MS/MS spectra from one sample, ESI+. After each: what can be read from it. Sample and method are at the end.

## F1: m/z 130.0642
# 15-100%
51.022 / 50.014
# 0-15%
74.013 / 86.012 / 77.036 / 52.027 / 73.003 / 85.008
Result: C9H7N, seen as [M+H]+. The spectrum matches Quinoline, c1ccc2ncccc2c1 (MSI level 2). Compound class: Organoheterocyclic compounds / Quinolines and derivatives. Eluted at 80 s.
Peaks: 51.022 C4H3+ (C5H5N lost)

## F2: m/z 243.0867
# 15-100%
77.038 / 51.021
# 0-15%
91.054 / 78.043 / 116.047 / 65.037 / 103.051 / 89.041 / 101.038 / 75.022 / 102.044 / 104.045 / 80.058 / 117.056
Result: C12H10N4O2, [M+H]+: lumichrome or an isomer (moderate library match). Cc1cc2nc3nc(O)nc(O)c3nc2cc1C. (Organoheterocyclic compounds > Pteridines and derivatives). Eluted at 82 s.
Peaks: 101.038 C8H5+; 91.054 C7H7+; 77.038 C6H5+; 65.037 C5H5+; 51.021 C4H3+

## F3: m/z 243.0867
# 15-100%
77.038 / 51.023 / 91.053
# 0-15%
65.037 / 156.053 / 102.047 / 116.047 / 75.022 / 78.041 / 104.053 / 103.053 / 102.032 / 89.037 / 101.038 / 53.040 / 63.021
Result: Formula C12H10N4O2, ion [M+H]+. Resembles lumichrome (Cc1cc2nc3nc(O)nc(O)c3nc2cc1C) but not peak for peak; possibly an isomer. Class: Pteridines and derivatives. Eluted at 83 s.
Peaks: 103.053 C8H7+; 102.032 C7H4N+; 101.038 C8H5+; 91.053 C7H7+; 89.037 C7H5+; 77.038 C6H5+; 65.037 C5H5+; 63.021 C5H3+; 51.023 C4H3+

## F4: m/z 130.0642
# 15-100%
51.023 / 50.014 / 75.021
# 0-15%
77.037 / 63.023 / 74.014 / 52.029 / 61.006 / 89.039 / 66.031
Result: C9H7N, seen as [M+H]+. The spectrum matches Quinoline, c1ccc2ncccc2c1 (MSI level 2). Compound class: Quinolines and derivatives. Eluted at 83 s.
Peaks: 77.037 C6H5+ phenyl; 63.023 C5H3+ (C4H5N lost); 51.023 C4H3+ (C5H5N lost)

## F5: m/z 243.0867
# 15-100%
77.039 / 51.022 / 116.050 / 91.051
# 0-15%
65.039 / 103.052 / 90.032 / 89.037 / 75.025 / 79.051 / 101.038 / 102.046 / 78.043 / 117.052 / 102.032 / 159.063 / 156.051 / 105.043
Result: C12H10N4O2, [M+H]+: lumichrome or an isomer (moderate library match). Cc1cc2nc3nc(O)nc(O)c3nc2cc1C. Belongs to Pteridines and derivatives. Eluted at 83 s.
Peaks: 116.050 C8H6N+; 105.043 C6H5N2+; 103.052 C8H7+; 102.032 C7H4N+; 101.038 C8H5+; 89.037 C7H5+; 77.039 C6H5+; 65.039 C5H5+; 51.022 C4H3+

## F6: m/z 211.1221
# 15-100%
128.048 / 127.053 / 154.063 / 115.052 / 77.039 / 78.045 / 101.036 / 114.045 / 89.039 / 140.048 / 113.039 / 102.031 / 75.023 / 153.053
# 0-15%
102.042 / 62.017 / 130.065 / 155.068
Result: C14H15N2+; most likely C14H14N2 as [M+H]+. No structure assigned. Estimated probability 0.94. Eluted at 83 s.
Peaks: 154.063 C11H8N+ (C3H7N lost); 140.048 C10H6N+ (C4H9N lost); 130.065 C9H8N+ (C5H7N lost); 128.048 C9H6N+ (C5H9N lost); 127.053 C10H7+ (C4H8N2 lost); 113.039 C9H5+ (C5H10N2 lost); 89.039 C7H5+; 77.039 C6H5+
Chance of each structure for C14H14N2 [M+H]+: 1-propyl-9H-pyrido[3,4-b]indole, CCCc1nccc2c1[nH]c1ccccc12, p=0.41; other, p=0.59

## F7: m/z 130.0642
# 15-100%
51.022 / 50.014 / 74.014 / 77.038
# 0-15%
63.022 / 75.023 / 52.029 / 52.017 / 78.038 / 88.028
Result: Quinoline, C9H7N, [M+H]+, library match (level 2). SMILES c1ccc2ncccc2c1 A positional isomer or stereoisomer could give the same spectrum. Compound class: Organoheterocyclic compounds / Quinolines and derivatives. Eluted at 83 s.
Peaks: 77.038 C6H5+ phenyl; 63.022 C5H3+ (C4H5N lost); 51.022 C4H3+ (C5H5N lost)

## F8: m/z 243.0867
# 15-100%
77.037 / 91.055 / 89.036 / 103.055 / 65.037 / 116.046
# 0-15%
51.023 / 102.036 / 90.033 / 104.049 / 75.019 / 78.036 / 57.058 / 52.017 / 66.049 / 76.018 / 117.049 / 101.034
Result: [M+H]+ of C12H10N4O2. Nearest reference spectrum lumichrome, Cc1cc2nc3nc(O)nc(O)c3nc2cc1C; the fit is partial, so an isomer is as likely. Class: Pteridines and derivatives. Eluted at 84 s.
Peaks: 116.046 C3H6N3O2+; 104.049 C7H6N+; 103.055 C8H7+; 101.034 C3H5N2O2+; 91.055 C7H7+; 90.033 C6H4N+; 77.037 C6H5+; 65.037 C5H5+; 52.017 C3H2N+; 51.023 C4H3+

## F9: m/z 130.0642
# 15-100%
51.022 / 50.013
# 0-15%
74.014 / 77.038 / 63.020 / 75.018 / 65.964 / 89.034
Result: Level 2: Quinoline | C9H7N | [M+H]+ | c1ccc2ncccc2c1. (Quinolines and derivatives). Eluted at 84 s.
Peaks: 77.038 C6H5+ phenyl; 51.022 C4H3+ (C5H5N lost)

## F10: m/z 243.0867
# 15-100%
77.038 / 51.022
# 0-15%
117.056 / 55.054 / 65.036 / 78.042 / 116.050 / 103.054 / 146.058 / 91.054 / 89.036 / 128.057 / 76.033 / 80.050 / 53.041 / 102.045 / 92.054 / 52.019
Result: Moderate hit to lumichrome, Cc1cc2nc3nc(O)nc(O)c3nc2cc1C; C12H10N4O2 as [M+H]+. The formula is firmer than the structure. Compound class: Organoheterocyclic compounds > Pteridines and derivatives. Eluted at 84 s.
Peaks: 116.050 C8H6N+; 103.054 C8H7+; 91.054 C7H7+; 89.036 C2H5N2O2+; 77.038 C6H5+; 52.019 C3H2N+; 51.022 C4H3+

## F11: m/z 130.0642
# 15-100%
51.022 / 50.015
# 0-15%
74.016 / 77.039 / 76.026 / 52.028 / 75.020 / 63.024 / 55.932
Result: Putatively Quinoline (C9H7N, [M+H]+): c1ccc2ncccc2c1. (Organoheterocyclic compounds > Quinolines and derivatives). Eluted at 87 s.
Peaks: 77.039 C6H5+ phenyl; 63.024 C5H3+ (C4H5N lost); 51.022 C4H3+ (C5H5N lost)

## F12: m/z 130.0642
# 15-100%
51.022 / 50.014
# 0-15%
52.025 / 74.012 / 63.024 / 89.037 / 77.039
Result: Quinoline, C9H7N, [M+H]+, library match (level 2). SMILES c1cccc2cccnc12. Belongs to Quinolines and derivatives. Eluted at 88 s.
Peaks: 77.039 C6H5+ phenyl; 63.024 C5H3+ (C4H5N lost); 51.022 C4H3+ (C5H5N lost)

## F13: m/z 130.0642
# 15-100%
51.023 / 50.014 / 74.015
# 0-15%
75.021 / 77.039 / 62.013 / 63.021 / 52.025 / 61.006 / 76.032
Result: Level 2: Quinoline | C9H7N | [M+H]+ | c1ccc2ncccc2c1. Belongs to Organoheterocyclic compounds / Quinolines and derivatives. Eluted at 89 s.
Peaks: 77.039 C6H5+ phenyl; 63.021 C5H3+ (C4H5N lost); 51.023 C4H3+ (C5H5N lost)

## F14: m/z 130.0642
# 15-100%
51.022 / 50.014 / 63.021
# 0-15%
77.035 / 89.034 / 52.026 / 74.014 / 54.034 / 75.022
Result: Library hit: Quinoline; C9H7N; [M+H]+; c1ccc2ncccc2c1. Belongs to Organoheterocyclic compounds / Quinolines and derivatives. Eluted at 90 s.
Peaks: 63.021 C5H3+ (C4H5N lost); 51.022 C4H3+ (C5H5N lost)

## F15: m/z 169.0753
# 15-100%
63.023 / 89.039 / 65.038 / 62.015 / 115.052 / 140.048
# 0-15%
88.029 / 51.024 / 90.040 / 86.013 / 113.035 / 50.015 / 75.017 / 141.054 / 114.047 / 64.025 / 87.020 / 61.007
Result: Composition C11H9N2+; not identified further. Estimated probability 1.00. Eluted at 90 s.
Peaks: 140.048 C10H6N+ (CH3N lost); 89.039 C7H5+ (C4H4N2 lost); 65.038 C5H5+; 63.023 C5H3+; 51.024 C4H3+

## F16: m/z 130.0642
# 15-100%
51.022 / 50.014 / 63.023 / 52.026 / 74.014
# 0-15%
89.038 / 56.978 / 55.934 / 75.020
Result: Composition C9H8N+; not identified further. Class: Quinolines and derivatives. Estimated probability 0.99. Eluted at 91 s.
Peaks: 89.038 C7H5+ (C2H3N lost); 63.023 C5H3+ (C4H5N lost); 51.022 C4H3+ (C5H5N lost)

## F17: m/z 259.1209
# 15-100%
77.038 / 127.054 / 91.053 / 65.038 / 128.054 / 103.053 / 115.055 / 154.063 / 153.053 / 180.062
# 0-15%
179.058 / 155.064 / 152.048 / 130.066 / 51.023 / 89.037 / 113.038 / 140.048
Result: C18H15N2+; most likely C18H14N2 as [M+H]+. No structure assigned. Estimated probability 0.93. Eluted at 94 s.
Peaks: 179.058 C12H7N2+ (C6H8 lost); 154.063 C11H8N+; 152.048 C11H6N+; 140.048 C10H6N+; 130.066 C9H8N+; 127.054 C10H7+; 115.055 C9H7+; 113.038 C9H5+; 103.053 C8H7+; 91.053 C7H7+; 89.037 C7H5+; 77.038 C6H5+; 65.038 C5H5+; 51.023 C4H3+
Chance of each structure for C18H14N2 [M+H]+: 1-benzyl-9H-pyrido[3,4-b]indole, c1ccc(Cc2nccc3c2[nH]c2ccccc23)cc1, p=0.09; Marinoquinoline C, c1ccc(Cc2nc3ccccc3c3cc[nH]c23)cc1, p=0.04; other, p=0.87

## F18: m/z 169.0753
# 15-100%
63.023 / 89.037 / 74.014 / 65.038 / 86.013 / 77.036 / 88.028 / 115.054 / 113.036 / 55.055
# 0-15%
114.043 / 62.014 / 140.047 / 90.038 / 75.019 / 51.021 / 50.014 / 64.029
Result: Composition C11H9N2+; not identified further. Estimated probability 1.00. Eluted at 100 s.
Peaks: 140.047 C10H6N+ (CH3N lost); 115.054 C9H7+ (C2H2N2 lost); 89.037 C7H5+ (C4H4N2 lost); 65.038 C5H5+; 63.023 C5H3+

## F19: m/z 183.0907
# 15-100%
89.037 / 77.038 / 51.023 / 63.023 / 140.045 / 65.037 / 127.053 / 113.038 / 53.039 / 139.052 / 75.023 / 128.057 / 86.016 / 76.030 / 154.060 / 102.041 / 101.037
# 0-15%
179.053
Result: C12H11N2+; most likely C12H10N2 as [M+H]+. No structure assigned. Estimated probability 0.96. Eluted at 105 s.
Peaks: 139.052 C11H7+ (CH4N2 lost); 127.053 C10H7+ (C2H4N2 lost); 113.038 C9H5+ (C3H6N2 lost); 89.037 C7H5+ (C5H6N2 lost); 77.038 C6H5+; 63.023 C5H3+; 53.039 C4H5+; 51.023 C4H3+
Chance of each structure for C12H10N2 [M+H]+: 5,10-dihydrophenazine, c1ccc2c(c1)Nc1ccccc1N2, p=0.07; 9H-carbazol-3-amine, Nc1ccc2[nH]c3ccccc3c2c1, p=0.05; other, p=0.88

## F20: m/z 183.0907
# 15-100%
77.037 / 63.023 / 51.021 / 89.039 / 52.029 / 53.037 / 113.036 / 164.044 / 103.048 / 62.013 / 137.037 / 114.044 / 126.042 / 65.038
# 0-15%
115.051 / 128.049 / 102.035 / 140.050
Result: C12H11N2+; most likely C12H10N2 as [M+H]+. No structure assigned. Estimated probability 0.95. Eluted at 105 s.
Peaks: 140.050 C10H6N+ (C2H5N lost); 128.049 C9H6N+ (C3H5N lost); 102.035 C7H4N+ (C5H7N lost); 89.039 C7H5+ (C5H6N2 lost); 77.037 C6H5+; 65.038 C5H5+; 63.023 C5H3+; 53.037 C4H5+; 51.021 C4H3+
Chance of each structure for C12H10N2 [M+H]+: 5,10-dihydrophenazine, c1ccc2c(c1)Nc1ccccc1N2, p=0.07; 9H-carbazol-3-amine, Nc1ccc2[nH]c3ccccc3c2c1, p=0.05; other, p=0.88

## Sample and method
Source: Antarctic bacteria
Acquired on: Agilent QTOF
Study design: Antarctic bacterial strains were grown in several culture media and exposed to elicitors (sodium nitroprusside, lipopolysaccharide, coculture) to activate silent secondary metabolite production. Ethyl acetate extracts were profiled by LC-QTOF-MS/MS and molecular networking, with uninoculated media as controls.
Preparation in this study: In situ ethyl acetate extraction of 7-day cultures at 15 °C, dried, resuspended in methanol; 1 µL on Zorbax C8 RRHD column, water/acetonitrile gradient, Agilent QTOF MS/MS at 20 eV.
Medium: M2
Study: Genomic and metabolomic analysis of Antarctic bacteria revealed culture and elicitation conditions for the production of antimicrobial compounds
Keywords: Metabolome, Antarctic, Bacteria
